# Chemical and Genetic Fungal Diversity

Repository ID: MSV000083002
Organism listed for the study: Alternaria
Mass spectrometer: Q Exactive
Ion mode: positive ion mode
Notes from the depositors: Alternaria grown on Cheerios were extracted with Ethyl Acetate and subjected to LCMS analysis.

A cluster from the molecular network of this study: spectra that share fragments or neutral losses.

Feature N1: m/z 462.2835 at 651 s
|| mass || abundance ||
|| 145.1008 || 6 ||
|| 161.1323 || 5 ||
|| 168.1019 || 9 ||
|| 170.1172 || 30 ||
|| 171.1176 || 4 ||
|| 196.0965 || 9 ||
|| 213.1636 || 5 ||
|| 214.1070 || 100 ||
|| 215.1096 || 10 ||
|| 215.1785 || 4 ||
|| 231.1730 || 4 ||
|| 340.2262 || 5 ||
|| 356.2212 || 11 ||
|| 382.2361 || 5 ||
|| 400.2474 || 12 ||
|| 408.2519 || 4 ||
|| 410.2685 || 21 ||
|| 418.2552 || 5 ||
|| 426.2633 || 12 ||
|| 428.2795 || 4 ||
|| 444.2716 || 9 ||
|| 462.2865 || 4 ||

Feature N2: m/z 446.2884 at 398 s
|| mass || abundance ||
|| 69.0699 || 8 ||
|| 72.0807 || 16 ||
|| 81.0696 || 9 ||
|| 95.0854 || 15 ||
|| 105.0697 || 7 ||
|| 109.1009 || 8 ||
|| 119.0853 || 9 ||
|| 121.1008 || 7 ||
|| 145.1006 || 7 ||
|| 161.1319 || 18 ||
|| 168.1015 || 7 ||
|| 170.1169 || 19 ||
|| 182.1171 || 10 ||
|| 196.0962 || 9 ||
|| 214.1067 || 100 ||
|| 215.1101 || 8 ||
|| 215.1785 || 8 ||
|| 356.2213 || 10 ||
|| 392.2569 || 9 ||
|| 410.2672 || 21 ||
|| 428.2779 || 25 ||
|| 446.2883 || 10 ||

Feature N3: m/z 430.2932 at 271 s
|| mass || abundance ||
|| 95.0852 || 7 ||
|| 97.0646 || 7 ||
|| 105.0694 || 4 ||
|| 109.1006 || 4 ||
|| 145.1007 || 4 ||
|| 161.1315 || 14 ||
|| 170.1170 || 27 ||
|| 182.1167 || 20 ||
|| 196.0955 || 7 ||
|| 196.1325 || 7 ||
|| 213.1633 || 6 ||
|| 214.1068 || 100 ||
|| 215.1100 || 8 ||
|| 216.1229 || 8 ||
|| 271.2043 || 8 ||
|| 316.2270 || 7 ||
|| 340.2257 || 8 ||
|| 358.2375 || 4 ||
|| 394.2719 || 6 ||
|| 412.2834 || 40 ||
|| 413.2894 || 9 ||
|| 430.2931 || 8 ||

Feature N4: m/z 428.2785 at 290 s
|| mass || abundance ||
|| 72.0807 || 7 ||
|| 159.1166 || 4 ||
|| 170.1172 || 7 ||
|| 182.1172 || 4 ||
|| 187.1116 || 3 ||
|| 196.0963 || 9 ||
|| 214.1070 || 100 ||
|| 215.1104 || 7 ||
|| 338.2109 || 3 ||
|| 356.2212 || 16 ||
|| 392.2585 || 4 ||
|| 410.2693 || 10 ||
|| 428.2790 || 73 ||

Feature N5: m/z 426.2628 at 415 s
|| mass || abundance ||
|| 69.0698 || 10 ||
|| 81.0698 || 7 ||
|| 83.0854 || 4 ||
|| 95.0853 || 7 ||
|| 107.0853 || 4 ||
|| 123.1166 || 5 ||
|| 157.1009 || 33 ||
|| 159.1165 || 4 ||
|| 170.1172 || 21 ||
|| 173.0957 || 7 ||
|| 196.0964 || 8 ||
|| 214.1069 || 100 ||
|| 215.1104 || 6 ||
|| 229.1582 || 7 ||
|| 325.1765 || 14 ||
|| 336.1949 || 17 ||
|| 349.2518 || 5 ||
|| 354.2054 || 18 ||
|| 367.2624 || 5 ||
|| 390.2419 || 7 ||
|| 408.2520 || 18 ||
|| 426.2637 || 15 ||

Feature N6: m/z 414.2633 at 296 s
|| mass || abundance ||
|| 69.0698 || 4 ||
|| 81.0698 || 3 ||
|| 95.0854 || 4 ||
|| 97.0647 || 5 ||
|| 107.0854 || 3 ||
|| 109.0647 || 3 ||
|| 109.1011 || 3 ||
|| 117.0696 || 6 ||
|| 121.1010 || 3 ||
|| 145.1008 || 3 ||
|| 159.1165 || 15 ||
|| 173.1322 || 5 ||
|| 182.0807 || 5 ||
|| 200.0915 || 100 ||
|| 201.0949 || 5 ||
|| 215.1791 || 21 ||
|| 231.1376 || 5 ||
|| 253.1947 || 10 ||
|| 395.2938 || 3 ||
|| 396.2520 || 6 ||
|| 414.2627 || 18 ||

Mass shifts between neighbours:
N4 to N3: +2.0147, +H2
N5 to N4: +2.0157, +H2
N4 to N2: +18.0099, +H2O
N6 to N4: +14.0152, +CH2
N4 to N1: +34.0050, +H2O2

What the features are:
N3: Level 2: C26H39NO4 | [M+H]+ | C1(C2(C)OC2C)C=CC2CC(C)CC(C)C2C1C(=O)c1c(O)c(C(C)CC)n(C)c1O
N4: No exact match. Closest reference: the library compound, CCC(C)c1c(O)c(C(=O)C2C3C(C)CC(C)CC3C=CC2C2(C)OC2C)c(O)n1C ([M+H]+ 430.2952), shifted by -2.0157 (-H2). Likely C26H37NO4, observed as [M+H]+. Suggests two fewer hydrogens (one more ring or double bond). The link is tentative.
N5: Level 3: related to the [M+H]+ ion of a known compound, CCC(C)c1c(O)c(C(=O)C2C3C(C)CC(C)CC3C=CC2C2(C)OC2C)c(O)n1C, with -H4 (-4.0313 Da). That gives C26H35NO4 ([M+H]+). The link is tentative.
N2: Ion C26H40NO5+, likely [M+H]+ of C26H39NO5; structure open.
N6: Composition C25H36NO4+; not identified further.
N1: Composition C26H40NO6+; not identified further.
